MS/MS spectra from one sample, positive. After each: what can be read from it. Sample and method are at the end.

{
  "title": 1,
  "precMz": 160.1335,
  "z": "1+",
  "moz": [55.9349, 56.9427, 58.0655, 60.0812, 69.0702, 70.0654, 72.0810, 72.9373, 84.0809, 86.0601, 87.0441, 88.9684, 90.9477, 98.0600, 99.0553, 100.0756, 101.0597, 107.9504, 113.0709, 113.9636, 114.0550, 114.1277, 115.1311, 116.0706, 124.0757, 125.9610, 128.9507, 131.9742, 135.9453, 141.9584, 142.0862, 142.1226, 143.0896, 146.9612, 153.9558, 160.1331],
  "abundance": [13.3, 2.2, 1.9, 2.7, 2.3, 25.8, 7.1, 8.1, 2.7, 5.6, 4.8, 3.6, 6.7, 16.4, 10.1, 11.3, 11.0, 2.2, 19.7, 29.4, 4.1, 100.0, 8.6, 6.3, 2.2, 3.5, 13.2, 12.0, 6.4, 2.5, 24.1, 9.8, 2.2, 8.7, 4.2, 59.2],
  "label": ["", "", "", "", "", "C4H8N+ (C4H10O2 lost)", "C4H10N+ (C4H8O2 lost)", "", "", "C4H8NO+ (C4H10O lost)", "C4H7O2+ (C4H11N lost)", "", "", "C5H8NO+ (C3H10O lost)", "", "C5H10NO+ (C3H8O lost)", "C5H9O2+ (C3H9N lost)", "", "", "", "", "C7H16N+ (CH2O2 lost)", "", "C5H10NO2+ (C3H8 lost)", "", "", "", "", "", "", "", "C8H16NO+ (H2O lost)", "", "", "", "C8H18NO2+ (precursor)"]
}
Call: The ion is C8H18NO2+. Likely class: Carboxylic acids and derivatives. Confidence 1.00. Observed at 0.5 min.

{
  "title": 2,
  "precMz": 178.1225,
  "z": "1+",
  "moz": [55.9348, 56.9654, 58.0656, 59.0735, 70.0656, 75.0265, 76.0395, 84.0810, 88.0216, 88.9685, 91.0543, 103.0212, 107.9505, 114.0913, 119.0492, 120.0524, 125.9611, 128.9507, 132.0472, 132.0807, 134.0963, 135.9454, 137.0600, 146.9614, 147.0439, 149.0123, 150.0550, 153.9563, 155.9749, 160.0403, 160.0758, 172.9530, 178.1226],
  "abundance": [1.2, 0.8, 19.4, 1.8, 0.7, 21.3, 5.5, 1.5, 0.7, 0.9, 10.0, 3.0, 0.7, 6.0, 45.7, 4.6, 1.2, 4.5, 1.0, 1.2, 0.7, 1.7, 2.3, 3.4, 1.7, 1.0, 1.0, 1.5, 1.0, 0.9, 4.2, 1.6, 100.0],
  "label": ["", "", "C3H8N+ (C8H8O lost)", "", "", "", "", "", "", "", "C7H7+ (C4H9NO lost)", "", "", "C6H12NO+ (C5H4 lost)", "C8H7O+ (C3H9N lost)", "", "", "", "", "", "", "", "", "", "", "", "", "", "", "", "", "", "C11H16NO+ (precursor)"]
}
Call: The ion is C11H16NO+. Confidence 0.91. Observed at 0.7 min.
Ranked candidates for C11H16NO [M]+: trimethyl(phenacyl)azanium, C[N+](C)(C)CC(=O)c1ccccc1 20% | (2-formylphenyl)methyl-trimethylazanium, C[N+](C)(C)Cc1ccccc1C=O 12% | (3-formylphenyl)methyl-trimethylazanium, C[N+](C)(C)Cc1cccc(C=O)c1 6% | not listed 62%

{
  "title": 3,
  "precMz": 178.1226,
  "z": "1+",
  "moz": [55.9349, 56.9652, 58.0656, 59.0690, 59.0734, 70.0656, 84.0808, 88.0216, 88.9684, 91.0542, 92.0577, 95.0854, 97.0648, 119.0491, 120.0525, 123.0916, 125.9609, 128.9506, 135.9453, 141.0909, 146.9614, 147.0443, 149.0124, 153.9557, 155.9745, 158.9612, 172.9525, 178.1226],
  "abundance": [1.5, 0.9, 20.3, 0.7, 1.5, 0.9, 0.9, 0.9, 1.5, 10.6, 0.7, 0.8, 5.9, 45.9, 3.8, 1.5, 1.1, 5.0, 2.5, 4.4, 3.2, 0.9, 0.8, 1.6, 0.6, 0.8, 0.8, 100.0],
  "label": ["", "", "C3H8N+ (C8H8O lost)", "", "", "", "", "", "", "C7H7+ (C4H9NO lost)", "", "", "C6H9O+ (C5H7N lost)", "C8H7O+ (C3H9N lost)", "", "", "", "", "", "", "", "", "", "", "", "", "", "C11H16NO+ (precursor)"]
}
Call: The ion is C11H16NO+. Confidence 1.00. Observed at 0.8 min.
Ranked candidates for C11H16NO [M]+: (3-formylphenyl)methyl-trimethylazanium, C[N+](C)(C)Cc1cccc(C=O)c1 17% | (2-formylphenyl)methyl-trimethylazanium, C[N+](C)(C)Cc1ccccc1C=O 17% | trimethyl(phenacyl)azanium, C[N+](C)(C)CC(=O)c1ccccc1 16% | (4-formylphenyl)methyl-trimethylazanium, C[N+](C)(C)Cc1ccc(C=O)cc1 4% | not listed 46%

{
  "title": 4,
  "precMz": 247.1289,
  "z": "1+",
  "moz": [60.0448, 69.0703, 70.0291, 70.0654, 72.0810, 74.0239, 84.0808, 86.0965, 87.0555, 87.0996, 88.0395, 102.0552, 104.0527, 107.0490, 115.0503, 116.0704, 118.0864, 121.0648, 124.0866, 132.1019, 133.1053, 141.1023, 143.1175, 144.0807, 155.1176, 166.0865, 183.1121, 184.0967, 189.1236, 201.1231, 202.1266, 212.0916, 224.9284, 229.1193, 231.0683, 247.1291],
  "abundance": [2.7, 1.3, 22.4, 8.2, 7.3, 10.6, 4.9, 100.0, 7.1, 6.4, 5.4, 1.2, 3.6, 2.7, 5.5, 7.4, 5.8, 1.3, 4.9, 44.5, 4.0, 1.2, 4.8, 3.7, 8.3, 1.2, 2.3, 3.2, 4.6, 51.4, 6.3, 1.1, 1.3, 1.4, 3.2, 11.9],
  "label": ["", "", "C3H4NO+ (C7H15NO4 lost)", "C4H8N+ (C6H11NO5 lost)", "C4H10N+ (C6H9NO5 lost)", "C2H4NO2+ (C8H15NO3 lost)", "C5H10N+ (C5H9NO5 lost)", "C5H12N+ (C5H7NO5 lost)", "C3H7N2O+ (C7H12O4 lost)", "", "C3H6NO2+ (C7H13NO3 lost)", "", "", "", "C4H7N2O2+ (C6H12O3 lost)", "C5H10NO2+ (C5H9NO3 lost)", "C5H12NO2+ (C5H7NO3 lost)", "", "", "C6H14NO2+ (C4H5NO3 lost)", "", "", "C7H15N2O+ (C3H4O4 lost)", "", "C8H15N2O+ (C2H4O4 lost)", "", "", "", "C8H17N2O3+ (C2H2O2 lost)", "C9H17N2O3+ (CH2O2 lost)", "", "", "", "", "", "C10H19N2O5+ (precursor)"]
}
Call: Ion C10H19N2O5+, likely [M+H]+ of C10H18N2O5; structure open. Confidence 0.96. Observed at 0.8 min.
Ranked candidates for C10H18N2O5 [M+H]+: beta-Aspartylleucine, CC(C)CC(NC(=O)CC(N)C(=O)O)C(=O)O 43% | Asp-Ile, CCC(C)C(NC(=O)C(N)CC(=O)O)C(=O)O 3% | not listed 54%

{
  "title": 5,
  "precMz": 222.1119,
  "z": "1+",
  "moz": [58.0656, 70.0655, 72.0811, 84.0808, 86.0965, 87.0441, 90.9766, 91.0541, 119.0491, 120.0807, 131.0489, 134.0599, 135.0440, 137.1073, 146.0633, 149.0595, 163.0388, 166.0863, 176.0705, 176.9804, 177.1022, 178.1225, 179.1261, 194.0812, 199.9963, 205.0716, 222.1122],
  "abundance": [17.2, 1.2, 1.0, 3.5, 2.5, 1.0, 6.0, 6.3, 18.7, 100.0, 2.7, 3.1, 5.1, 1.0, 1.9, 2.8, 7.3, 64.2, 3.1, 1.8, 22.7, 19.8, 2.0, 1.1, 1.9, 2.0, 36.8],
  "label": ["C3H8N+ (C9H8O3 lost)", "C4H8N+ (C8H8O3 lost)", "C4H10N+ (C8H6O3 lost)", "C5H10N+ (C7H6O3 lost)", "C5H12N+ (C7H4O3 lost)", "C4H7O2+ (C8H9NO lost)", "", "C7H7+ benzyl/tropylium", "C8H7O+ (C4H9NO2 lost)", "C8H10N+ phenylalanine immonium", "C9H7O+ (C3H9NO2 lost)", "C8H8NO+ (C4H8O2 lost)", "C8H7O2+ (C4H9NO lost)", "", "", "C9H9O2+ from *C(Cc1ccccc1)C(=O)O", "C9H7O3+ (C3H9N lost)", "C9H12NO2+ from *NC(Cc1ccccc1)C(=O)O", "C10H10NO2+ (C2H6O lost)", "", "", "C11H16NO+ (CO2 lost)", "", "C10H12NO3+ (C2H4 lost)", "", "", "C12H16NO3+ (precursor)"]
}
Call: [M+H]+ of C12H15NO3; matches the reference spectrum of CCC(=O)NC(Cc1ccccc1)C(=O)O. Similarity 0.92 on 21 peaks. Observed at 1.0 min.

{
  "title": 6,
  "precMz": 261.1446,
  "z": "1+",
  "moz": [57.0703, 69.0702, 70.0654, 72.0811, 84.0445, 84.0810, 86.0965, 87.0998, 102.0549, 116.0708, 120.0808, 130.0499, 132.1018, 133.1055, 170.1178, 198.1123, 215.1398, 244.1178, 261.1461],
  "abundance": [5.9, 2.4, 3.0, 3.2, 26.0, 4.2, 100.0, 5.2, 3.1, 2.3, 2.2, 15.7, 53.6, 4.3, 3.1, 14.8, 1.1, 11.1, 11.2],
  "label": ["", "", "", "", "C4H6NO+ (C7H15NO4 lost)", "", "C5H12N+ (C6H9NO5 lost)", "", "C4H8NO2+ (C7H13NO3 lost)", "", "", "C5H8NO3+ (C6H13NO2 lost)", "C6H14NO2+ (C5H7NO3 lost)", "", "C9H16NO2+ (C2H5NO3 lost)", "C10H16NO3+ (CH5NO2 lost)", "", "C11H18NO5+ (NH3 lost)", "C11H21N2O5+ (precursor)"]
}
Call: Putatively gamma-Glutamylleucine (C11H20N2O5, [M+H]+): CC(C)CC(NC(=O)CCC(N)C(=O)O)C(=O)O A positional isomer or stereoisomer could give the same spectrum. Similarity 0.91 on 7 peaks. Observed at 1.0 min.

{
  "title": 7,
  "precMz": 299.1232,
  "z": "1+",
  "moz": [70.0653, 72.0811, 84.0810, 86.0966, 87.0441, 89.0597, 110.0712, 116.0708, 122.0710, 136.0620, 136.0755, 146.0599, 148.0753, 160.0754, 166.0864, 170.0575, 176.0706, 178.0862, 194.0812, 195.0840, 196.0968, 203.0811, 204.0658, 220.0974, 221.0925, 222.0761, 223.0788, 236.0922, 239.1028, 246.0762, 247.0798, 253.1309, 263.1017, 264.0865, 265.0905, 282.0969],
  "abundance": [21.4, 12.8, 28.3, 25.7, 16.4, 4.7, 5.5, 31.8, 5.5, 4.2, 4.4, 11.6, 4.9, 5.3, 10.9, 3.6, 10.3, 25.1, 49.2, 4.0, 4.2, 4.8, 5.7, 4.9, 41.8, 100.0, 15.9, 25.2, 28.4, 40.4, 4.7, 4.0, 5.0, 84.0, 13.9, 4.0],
  "label": ["C4H8N+", "C4H10N+", "C5H10N+", "C5H12N+", "C4H7O2+", "C4H9O2+", "", "C5H10NO2+ (C8H9NO4 lost)", "", "", "C8H10NO+ (C5H9NO5 lost)", "C9H8NO+ (C4H11NO5 lost)", "C9H10NO+ (C4H9NO5 lost)", "C10H10NO+ (C3H9NO5 lost)", "C9H12NO2+ (C4H7NO4 lost)", "", "C10H10NO2+ (C3H9NO4 lost)", "C10H12NO2+ (C3H7NO4 lost)", "C10H12NO3+ (C3H7NO3 lost)", "", "C10H14NO3+ (C3H5NO3 lost)", "C11H11N2O2+ (C2H8O4 lost)", "C11H10NO3+ (C2H9NO3 lost)", "C12H14NO3+ (CH5NO3 lost)", "C11H13N2O3+ (C2H6O3 lost)", "C11H12NO4+ (C2H7NO2 lost)", "", "C12H14NO4+ (CH5NO2 lost)", "C11H15N2O4+ (C2H4O2 lost)", "C13H12NO4+ (2 H2O + NH3 lost)", "", "", "C13H15N2O4+ (2 H2O lost)", "C13H14NO5+ (H2O + NH3 lost)", "", "C13H16NO6+ (NH3 lost)"]
}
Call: Best ion formula, uncertain: C13H19N2O6+. Confidence 0.74. Observed at 1.1 min.
Ranked candidates for C13H15NO6 [M+NH4]+: O=C(O)CCc1cc(O)c2n(c1=O)C(C(=O)O)CCC2 16% | not listed 84%

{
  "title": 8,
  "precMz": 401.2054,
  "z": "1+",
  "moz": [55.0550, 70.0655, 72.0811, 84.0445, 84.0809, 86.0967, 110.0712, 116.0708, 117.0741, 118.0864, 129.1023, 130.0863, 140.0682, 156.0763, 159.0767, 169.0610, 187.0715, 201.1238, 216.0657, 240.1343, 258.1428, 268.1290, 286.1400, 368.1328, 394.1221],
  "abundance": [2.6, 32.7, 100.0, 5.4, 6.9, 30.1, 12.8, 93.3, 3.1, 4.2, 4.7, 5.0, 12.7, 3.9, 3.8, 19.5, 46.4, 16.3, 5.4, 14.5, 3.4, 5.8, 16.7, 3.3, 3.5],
  "label": ["", "C4H8N+", "C4H10N+", "C4H6NO+", "C5H10N+", "C5H12N+", "C5H8N3+", "C5H10NO2+", "", "C5H12NO2+", "C6H13N2O+", "C6H12NO2+", "", "", "", "C7H9N2O3+", "C7H11N2O4+", "C9H17N2O3+", "C12H10NO3+ (C5H19N3O4 lost)", "C11H18N3O3+ (C6H11NO4 lost)", "", "C12H18N3O4+ (C5H11NO3 lost)", "C12H20N3O5+ (C5H9NO2 lost)", "", ""]
}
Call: Ion C17H29N4O7+, likely [M+H]+ of C17H28N4O7; structure open. Confidence 0.98. Observed at 1.1 min.
Ranked candidates for C17H28N4O7 [M+H]+: CC(C)C(NC(=O)CNC(=O)C(N)CCC(=O)O)C(=O)N1CCCC1C(=O)O (in silico) 19% | not listed 81%

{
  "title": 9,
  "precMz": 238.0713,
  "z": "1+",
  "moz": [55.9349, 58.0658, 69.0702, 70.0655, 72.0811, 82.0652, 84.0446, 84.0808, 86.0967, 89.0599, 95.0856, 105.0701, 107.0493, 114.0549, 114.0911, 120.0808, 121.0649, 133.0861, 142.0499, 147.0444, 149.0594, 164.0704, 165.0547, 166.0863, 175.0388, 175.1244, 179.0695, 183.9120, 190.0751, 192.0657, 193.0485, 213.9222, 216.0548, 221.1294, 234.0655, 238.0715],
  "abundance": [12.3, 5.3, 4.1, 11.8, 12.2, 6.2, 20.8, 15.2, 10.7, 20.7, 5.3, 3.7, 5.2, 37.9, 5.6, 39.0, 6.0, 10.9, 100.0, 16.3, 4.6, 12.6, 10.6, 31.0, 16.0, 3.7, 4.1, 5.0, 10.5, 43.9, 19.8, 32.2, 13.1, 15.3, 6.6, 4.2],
  "label": ["", "C3H8N+ (C8H4O5 lost)", "C5H9+ (C6H3NO5 lost)", "C4H8N+ (C7H4O5 lost)", "", "C5H8N+ (C6H4O5 lost)", "C4H6NO+ (C7H6O4 lost)", "", "", "", "", "", "C7H7O+ (C4H5NO4 lost)", "C5H8NO2+ (C6H4O3 lost)", "", "C8H10N+ (C3H2O5 lost)", "C8H9O+ (C3H3NO4 lost)", "", "C6H8NO3+ (C5H4O2 lost)", "C9H7O2+ (C2H5NO3 lost)", "C9H9O2+ (C2H3NO3 lost)", "C9H10NO2+ (C2H2O3 lost)", "C9H9O3+ (C2H3NO2 lost)", "C9H12NO2+ (C2O3 lost)", "C10H7O3+ (CH5NO2 lost)", "", "C10H11O3+ (CHNO2 lost)", "", "", "C10H10NO3+ (CH2O2 lost)", "C10H9O4+ (CH3NO lost)", "", "", "", "", "C11H12NO5+ (precursor)"]
}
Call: Ion C11H12NO5+, likely [M+H]+ of C11H11NO5; structure open. Confidence 0.87. Observed at 1.1 min.
Ranked candidates for C11H11NO5 [M+H]+: O=C(CN1C(=O)CCC1C(=O)O)c1ccco1 48% | N-(carboxycarbonyl)-phenylalanine, O=C(O)C(=O)NC(Cc1ccccc1)C(=O)O 4% | not listed 48%

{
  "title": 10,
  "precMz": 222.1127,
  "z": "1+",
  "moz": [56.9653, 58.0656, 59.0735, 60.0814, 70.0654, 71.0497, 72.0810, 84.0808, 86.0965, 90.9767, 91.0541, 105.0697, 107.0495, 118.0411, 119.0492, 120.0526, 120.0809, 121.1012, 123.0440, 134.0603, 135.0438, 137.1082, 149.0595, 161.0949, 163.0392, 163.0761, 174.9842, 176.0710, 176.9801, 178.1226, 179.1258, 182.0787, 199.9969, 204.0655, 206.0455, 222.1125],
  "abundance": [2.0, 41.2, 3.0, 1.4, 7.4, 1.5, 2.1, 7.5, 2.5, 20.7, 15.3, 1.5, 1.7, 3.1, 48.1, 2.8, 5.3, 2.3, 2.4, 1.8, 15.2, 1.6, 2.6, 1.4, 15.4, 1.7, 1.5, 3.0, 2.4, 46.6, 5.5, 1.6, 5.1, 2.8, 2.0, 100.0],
  "label": ["", "C3H8N+ (C9H8O3 lost)", "", "", "C4H8N+ (C8H8O3 lost)", "", "C4H10N+ (C8H6O3 lost)", "C5H10N+ (C7H6O3 lost)", "C5H12N+ (C7H4O3 lost)", "", "C7H7+ (C5H9NO3 lost)", "", "", "", "C8H7O+ (C4H9NO2 lost)", "", "C8H10N+ (C4H6O3 lost)", "", "C7H7O2+ (C5H9NO lost)", "", "C8H7O2+ (C4H9NO lost)", "", "C9H9O2+ (C3H7NO lost)", "", "C9H7O3+ (C3H9N lost)", "", "", "C10H10NO2+ (C2H6O lost)", "", "C11H16NO+ (CO2 lost)", "", "", "", "", "", "C12H16NO3+ (precursor)"]
}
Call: The ion is C12H16NO3+. Confidence 1.00. Observed at 1.1 min.
Ranked candidates for C12H16NO3 [M]+: C[N+](C)(C)CC(=O)c1ccc(C(=O)O)cc1 (in silico) 9% | C[N+](C)(C)C(C(=O)O)C(=O)c1ccccc1 (in silico) 7% | not listed 84%

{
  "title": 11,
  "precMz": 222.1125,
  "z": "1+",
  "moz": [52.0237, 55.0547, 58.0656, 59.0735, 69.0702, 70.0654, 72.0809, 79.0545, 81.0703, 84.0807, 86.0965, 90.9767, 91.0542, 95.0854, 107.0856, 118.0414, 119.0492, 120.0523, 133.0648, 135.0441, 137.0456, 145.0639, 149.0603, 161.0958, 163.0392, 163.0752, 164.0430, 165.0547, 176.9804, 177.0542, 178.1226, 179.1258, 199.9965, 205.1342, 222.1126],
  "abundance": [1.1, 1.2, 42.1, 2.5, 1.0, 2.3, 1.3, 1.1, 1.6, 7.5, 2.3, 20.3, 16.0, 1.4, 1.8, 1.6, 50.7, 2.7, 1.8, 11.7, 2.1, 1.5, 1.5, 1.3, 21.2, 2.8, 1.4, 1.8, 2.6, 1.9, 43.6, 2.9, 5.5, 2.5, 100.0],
  "label": ["", "", "C3H8N+ (C9H8O3 lost)", "", "", "C4H8N+ (C8H8O3 lost)", "", "", "", "C5H10N+ (C7H6O3 lost)", "C5H12N+ (C7H4O3 lost)", "", "C7H7+ (C5H9NO3 lost)", "", "", "", "C8H7O+ (C4H9NO2 lost)", "", "", "C8H7O2+ (C4H9NO lost)", "", "", "", "", "C9H7O3+ (C3H9N lost)", "C10H11O2+ (C2H5NO lost)", "", "", "", "", "C11H16NO+ (CO2 lost)", "", "", "", "C12H16NO3+ (precursor)"]
}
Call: The ion is C12H16NO3+. Confidence 1.00. Observed at 1.3 min.
Ranked candidates for C12H16NO3 [M]+: C[N+](C)(C)CC(=O)c1ccc(C(=O)O)cc1 (in silico) 9% | C[N+](C)(C)C(C(=O)O)C(=O)c1ccccc1 (in silico) 7% | not listed 84%

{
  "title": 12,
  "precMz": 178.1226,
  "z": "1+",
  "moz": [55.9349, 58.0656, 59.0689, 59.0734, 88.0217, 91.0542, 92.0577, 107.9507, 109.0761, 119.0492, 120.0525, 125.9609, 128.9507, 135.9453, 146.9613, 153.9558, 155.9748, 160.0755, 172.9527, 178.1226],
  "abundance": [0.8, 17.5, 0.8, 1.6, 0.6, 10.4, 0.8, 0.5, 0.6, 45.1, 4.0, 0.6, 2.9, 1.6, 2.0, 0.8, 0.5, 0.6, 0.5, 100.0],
  "label": ["", "C3H8N+ (C8H8O lost)", "", "", "", "C7H7+ (C4H9NO lost)", "", "", "", "C8H7O+ (C3H9N lost)", "", "", "", "", "", "", "", "", "", "C11H16NO+ (precursor)"]
}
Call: The ion is C11H16NO+. Confidence 1.00. Observed at 1.3 min.
Ranked candidates for C11H16NO [M]+: (3-formylphenyl)methyl-trimethylazanium, C[N+](C)(C)Cc1cccc(C=O)c1 18% | (2-formylphenyl)methyl-trimethylazanium, C[N+](C)(C)Cc1ccccc1C=O 18% | trimethyl(phenacyl)azanium, C[N+](C)(C)CC(=O)c1ccccc1 16% | (4-formylphenyl)methyl-trimethylazanium, C[N+](C)(C)Cc1ccc(C=O)cc1 4% | not listed 44%

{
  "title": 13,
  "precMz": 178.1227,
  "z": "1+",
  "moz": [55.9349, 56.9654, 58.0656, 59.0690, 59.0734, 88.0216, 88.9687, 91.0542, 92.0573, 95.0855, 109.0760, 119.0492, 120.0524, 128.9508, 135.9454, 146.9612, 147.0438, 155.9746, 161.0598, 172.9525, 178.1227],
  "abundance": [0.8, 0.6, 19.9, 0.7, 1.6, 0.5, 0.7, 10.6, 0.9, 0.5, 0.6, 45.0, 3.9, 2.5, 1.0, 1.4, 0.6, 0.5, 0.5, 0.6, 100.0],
  "label": ["", "", "C3H8N+ (C8H8O lost)", "", "", "", "", "C7H7+ (C4H9NO lost)", "", "", "", "C8H7O+ (C3H9N lost)", "", "", "", "", "", "", "", "", "C11H16NO+ (precursor)"]
}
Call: The ion is C11H16NO+. Confidence 1.00. Observed at 1.5 min.
Ranked candidates for C11H16NO [M]+: (3-formylphenyl)methyl-trimethylazanium, C[N+](C)(C)Cc1cccc(C=O)c1 18% | (2-formylphenyl)methyl-trimethylazanium, C[N+](C)(C)Cc1ccccc1C=O 18% | trimethyl(phenacyl)azanium, C[N+](C)(C)CC(=O)c1ccccc1 16% | (4-formylphenyl)methyl-trimethylazanium, C[N+](C)(C)Cc1ccc(C=O)cc1 4% | not listed 44%

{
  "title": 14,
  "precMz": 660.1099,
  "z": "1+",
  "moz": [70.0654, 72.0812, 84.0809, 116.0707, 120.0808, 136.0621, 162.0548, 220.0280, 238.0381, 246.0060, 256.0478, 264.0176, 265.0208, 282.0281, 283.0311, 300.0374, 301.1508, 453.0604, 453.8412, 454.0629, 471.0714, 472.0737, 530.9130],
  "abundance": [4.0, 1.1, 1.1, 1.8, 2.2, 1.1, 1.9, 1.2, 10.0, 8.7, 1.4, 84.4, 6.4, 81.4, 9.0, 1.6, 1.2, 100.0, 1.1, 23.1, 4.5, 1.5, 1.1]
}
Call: Not annotated. Observed at 1.7 min.

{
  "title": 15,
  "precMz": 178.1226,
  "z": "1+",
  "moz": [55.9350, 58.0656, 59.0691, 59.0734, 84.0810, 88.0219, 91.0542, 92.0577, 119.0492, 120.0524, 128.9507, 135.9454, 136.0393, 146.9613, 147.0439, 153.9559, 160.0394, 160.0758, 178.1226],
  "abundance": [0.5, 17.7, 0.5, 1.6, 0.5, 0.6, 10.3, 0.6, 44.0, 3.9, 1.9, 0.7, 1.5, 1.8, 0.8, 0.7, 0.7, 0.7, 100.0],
  "label": ["", "C3H8N+ (C8H8O lost)", "", "", "", "", "C7H7+ (C4H9NO lost)", "", "C8H7O+ (C3H9N lost)", "", "", "", "", "", "", "", "", "", "C11H16NO+ (precursor)"]
}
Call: The ion is C11H16NO+. Likely class: Benzene and substituted derivatives. Confidence 1.00. Observed at 1.7 min.
Ranked candidates for C11H16NO [M]+: (3-formylphenyl)methyl-trimethylazanium, C[N+](C)(C)Cc1cccc(C=O)c1 34% | (2-formylphenyl)methyl-trimethylazanium, C[N+](C)(C)Cc1ccccc1C=O 27% | trimethyl(phenacyl)azanium, C[N+](C)(C)CC(=O)c1ccccc1 16% | (4-formylphenyl)methyl-trimethylazanium, C[N+](C)(C)Cc1ccc(C=O)cc1 4% | not listed 19%

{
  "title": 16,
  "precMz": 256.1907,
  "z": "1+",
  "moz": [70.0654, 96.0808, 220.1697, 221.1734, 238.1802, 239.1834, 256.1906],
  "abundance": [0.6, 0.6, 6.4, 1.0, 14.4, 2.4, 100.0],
  "label": ["C4H8N+ (C10H18O3 lost)", "C6H10N+ (C8H16O3 lost)", "C14H22NO+ (2 H2O lost)", "", "C14H24NO2+ (H2O lost)", "", "C14H26NO3+ (precursor)"]
}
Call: Ion C14H26NO3+, likely [M+H]+ of C14H25NO3; structure open. Confidence 0.89. Observed at 1.8 min.

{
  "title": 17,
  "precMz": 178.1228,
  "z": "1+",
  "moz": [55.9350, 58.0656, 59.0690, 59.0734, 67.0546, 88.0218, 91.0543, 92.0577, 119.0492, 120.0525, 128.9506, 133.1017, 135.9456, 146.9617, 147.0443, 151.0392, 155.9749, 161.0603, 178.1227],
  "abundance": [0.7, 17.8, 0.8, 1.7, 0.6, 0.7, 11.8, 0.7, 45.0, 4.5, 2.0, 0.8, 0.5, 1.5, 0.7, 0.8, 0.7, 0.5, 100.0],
  "label": ["", "C3H8N+ (C8H8O lost)", "", "", "", "", "C7H7+ (C4H9NO lost)", "", "C8H7O+ (C3H9N lost)", "", "", "", "", "", "", "", "", "", "C11H16NO+ (precursor)"]
}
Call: The ion is C11H16NO+. Confidence 1.00. Observed at 1.9 min.
Ranked candidates for C11H16NO [M]+: (3-formylphenyl)methyl-trimethylazanium, C[N+](C)(C)Cc1cccc(C=O)c1 34% | (2-formylphenyl)methyl-trimethylazanium, C[N+](C)(C)Cc1ccccc1C=O 27% | trimethyl(phenacyl)azanium, C[N+](C)(C)CC(=O)c1ccccc1 16% | (4-formylphenyl)methyl-trimethylazanium, C[N+](C)(C)Cc1ccc(C=O)cc1 4% | not listed 19%

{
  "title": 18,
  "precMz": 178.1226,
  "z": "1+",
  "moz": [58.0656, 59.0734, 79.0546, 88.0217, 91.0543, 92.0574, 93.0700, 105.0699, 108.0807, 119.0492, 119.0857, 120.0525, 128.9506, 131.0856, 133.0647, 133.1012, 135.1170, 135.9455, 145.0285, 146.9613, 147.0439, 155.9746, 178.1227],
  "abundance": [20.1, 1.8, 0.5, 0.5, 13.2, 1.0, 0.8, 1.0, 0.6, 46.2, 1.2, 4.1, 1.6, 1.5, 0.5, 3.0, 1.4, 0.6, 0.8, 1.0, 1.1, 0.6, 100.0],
  "label": ["C3H8N+ (C8H8O lost)", "", "", "", "C7H7+ (C4H9NO lost)", "", "", "", "", "C8H7O+ (C3H9N lost)", "", "", "", "", "", "C10H13+ (CH3NO lost)", "", "", "", "", "", "", "C11H16NO+ (precursor)"]
}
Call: The ion is C11H16NO+. Confidence 1.00. Observed at 2.2 min.
Ranked candidates for C11H16NO [M]+: (3-formylphenyl)methyl-trimethylazanium, C[N+](C)(C)Cc1cccc(C=O)c1 34% | (2-formylphenyl)methyl-trimethylazanium, C[N+](C)(C)Cc1ccccc1C=O 27% | trimethyl(phenacyl)azanium, C[N+](C)(C)CC(=O)c1ccccc1 16% | (4-formylphenyl)methyl-trimethylazanium, C[N+](C)(C)Cc1ccc(C=O)cc1 4% | not listed 19%

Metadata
Source: Mus musculus
Instrument: Q Exactive
Study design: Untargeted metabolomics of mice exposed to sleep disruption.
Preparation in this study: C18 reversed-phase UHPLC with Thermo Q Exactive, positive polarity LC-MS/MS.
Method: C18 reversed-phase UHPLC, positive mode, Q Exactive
Treatment: sleep disruption (group not specified)
Strain: C57BL/6N
Study: ONR MouseStudy
Accession: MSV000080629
